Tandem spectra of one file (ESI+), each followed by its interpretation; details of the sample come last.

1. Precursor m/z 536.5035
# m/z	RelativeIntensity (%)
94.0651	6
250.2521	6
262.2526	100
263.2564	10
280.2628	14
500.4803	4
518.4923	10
C34H66NO3+; most likely C34H65NO3 as [M+H]+. No structure assigned. Likely class: Sphingolipids. tR 10.4 min.

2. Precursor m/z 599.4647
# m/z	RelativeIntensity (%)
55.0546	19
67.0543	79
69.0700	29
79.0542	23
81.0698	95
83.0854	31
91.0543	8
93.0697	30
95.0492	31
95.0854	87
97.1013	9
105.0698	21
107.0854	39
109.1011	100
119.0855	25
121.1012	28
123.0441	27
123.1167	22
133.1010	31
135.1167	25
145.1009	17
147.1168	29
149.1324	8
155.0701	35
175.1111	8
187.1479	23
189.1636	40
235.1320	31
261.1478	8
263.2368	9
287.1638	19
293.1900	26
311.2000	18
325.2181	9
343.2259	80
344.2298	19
Tentative composition C38H63O5+. tR 10.6 min.

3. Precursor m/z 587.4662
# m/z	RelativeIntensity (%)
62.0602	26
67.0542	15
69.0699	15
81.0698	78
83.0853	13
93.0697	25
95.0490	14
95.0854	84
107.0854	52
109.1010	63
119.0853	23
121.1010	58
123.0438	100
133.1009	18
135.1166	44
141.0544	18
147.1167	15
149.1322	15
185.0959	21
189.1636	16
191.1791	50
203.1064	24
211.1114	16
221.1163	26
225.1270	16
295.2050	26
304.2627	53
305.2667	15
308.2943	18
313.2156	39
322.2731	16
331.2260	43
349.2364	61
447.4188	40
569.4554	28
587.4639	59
Main product ions: 123.0438 C7H7O2+, 95.0854 C7H11+. The ion is C37H63O5+. Likely class: Prenol lipids. tR 10.1 min.

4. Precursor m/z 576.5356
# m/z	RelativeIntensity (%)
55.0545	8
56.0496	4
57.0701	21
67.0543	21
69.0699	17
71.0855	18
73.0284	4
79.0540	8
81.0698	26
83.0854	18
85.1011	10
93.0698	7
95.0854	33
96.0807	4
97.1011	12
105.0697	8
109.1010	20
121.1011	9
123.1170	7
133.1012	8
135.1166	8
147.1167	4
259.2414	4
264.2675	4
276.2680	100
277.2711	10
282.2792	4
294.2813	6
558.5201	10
Main product ions: 276.2680 C19H34N+, 95.0854 C7H11+. [M+H]+ of Cer 37:3;O2, C37H69NO3. tR 10.8 min.

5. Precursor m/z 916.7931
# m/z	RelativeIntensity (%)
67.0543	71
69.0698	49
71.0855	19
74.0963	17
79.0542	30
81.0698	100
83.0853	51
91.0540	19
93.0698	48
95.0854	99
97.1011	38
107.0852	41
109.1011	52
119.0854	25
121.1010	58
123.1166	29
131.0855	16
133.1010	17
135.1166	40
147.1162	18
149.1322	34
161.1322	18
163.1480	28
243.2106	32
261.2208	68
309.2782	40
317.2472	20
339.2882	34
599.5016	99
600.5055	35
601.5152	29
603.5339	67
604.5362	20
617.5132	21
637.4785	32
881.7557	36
Tentative composition C57H106NO7+. tR 10.5 min.

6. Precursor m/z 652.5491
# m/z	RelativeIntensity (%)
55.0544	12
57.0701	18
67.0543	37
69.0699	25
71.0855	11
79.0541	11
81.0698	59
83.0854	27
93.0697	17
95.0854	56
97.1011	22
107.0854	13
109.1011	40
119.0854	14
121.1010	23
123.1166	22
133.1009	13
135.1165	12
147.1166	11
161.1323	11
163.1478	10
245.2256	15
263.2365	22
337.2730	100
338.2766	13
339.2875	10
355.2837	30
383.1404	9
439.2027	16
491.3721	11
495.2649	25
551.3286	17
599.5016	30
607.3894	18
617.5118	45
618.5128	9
The ion is C39H74NO6+. Likely class: Glycerolipids. tR 10.5 min.

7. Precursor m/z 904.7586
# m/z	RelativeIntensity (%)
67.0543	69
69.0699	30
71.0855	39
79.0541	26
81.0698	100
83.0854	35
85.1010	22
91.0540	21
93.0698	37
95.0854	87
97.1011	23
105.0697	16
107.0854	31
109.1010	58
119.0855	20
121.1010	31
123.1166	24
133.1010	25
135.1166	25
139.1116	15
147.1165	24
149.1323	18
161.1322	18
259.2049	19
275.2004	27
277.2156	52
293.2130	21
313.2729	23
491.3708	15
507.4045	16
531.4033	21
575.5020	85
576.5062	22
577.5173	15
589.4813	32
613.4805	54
The ion is C55H102NO8+. tR 12.0 min.

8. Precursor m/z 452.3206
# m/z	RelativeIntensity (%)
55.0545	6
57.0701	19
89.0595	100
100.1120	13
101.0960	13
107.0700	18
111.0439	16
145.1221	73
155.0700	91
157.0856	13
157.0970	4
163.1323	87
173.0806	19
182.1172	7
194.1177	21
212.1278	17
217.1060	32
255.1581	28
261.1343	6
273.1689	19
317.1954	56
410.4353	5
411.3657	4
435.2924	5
Fragments: 163.1323 C8H19O3+, 155.0700 C8H11O3+, 145.1221 C8H17O2+, 89.0595 C4H9O2+. The ion is C22H46NO8+. tR 10.8 min.

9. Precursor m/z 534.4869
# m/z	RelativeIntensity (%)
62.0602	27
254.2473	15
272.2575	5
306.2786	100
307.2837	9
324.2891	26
Fragments: 324.2891 C20H38NO2+, 306.2786 C20H36NO+, 254.2473 C16H32NO+, 62.0602 C2H8NO+. C34H64NO3+; most likely C34H63NO3 as [M+H]+. No structure assigned. Likely class: Fatty Acyls. tR 10.7 min.
Chance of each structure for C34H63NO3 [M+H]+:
CCCCCC=CCC=CCCCCCCCC(=O)NCCOC(=O)CCCCCCCCCCCCC (in silico): 0.17
CCCCCC=CCC=CCCCCCCCC(=O)OCCNC(=O)CCCCCCCCCCCCC (in silico): 0.03
none of these: 0.80

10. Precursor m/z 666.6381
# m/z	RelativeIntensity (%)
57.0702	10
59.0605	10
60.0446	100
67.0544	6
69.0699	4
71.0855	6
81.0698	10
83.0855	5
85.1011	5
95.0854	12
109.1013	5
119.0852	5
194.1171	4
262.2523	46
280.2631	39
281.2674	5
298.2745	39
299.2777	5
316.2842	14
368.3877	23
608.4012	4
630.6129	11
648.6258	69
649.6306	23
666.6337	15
Fragments: 648.6258 C42H82NO3+, 60.0446 C2H6NO+. C42H84NO4+; most likely C42H83NO4 as [M+H]+. No structure assigned. tR 11.9 min.

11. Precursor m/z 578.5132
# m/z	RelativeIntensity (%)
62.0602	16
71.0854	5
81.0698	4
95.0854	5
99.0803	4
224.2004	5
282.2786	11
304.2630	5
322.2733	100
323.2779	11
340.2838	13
Fragment formulas: 340.2838 C20H38NO3+, 322.2733 C20H36NO2+. Precursor ion composition C36H68NO4+; no structure assigned. tR 10.4 min.

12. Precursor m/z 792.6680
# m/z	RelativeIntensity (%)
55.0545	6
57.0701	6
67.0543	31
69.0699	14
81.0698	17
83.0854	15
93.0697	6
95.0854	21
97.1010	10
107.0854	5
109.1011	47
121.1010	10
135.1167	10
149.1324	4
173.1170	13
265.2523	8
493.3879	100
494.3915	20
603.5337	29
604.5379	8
Tentative composition C48H90NO7+. tR 10.5 min.

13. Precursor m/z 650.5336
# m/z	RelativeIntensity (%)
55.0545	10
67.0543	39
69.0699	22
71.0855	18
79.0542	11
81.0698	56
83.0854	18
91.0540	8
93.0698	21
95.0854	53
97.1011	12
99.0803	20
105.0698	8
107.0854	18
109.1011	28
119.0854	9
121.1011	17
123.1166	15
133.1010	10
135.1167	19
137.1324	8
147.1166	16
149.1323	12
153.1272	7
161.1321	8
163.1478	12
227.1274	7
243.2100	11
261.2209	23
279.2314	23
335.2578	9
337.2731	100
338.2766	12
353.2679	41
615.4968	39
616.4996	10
Fragment formulas: 353.2679 C21H37O4+, 337.2731 C21H37O3+, 95.0854 C7H11+, 81.0698 C6H9+. C39H72NO6+; most likely C39H68O6 as [M+NH4]+. No structure assigned. tR 10.2 min.

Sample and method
Species: Alternaria
MS platform: Q Exactive
Preparation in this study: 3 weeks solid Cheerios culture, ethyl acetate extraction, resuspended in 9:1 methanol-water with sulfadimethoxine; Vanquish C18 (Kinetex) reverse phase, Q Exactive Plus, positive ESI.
Material: fungal culture extract
Time: 3 weeks
Extract: ethyl acetate
Method: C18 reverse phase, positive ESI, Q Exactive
Study: Chemical and Genetic Fungal Diversity
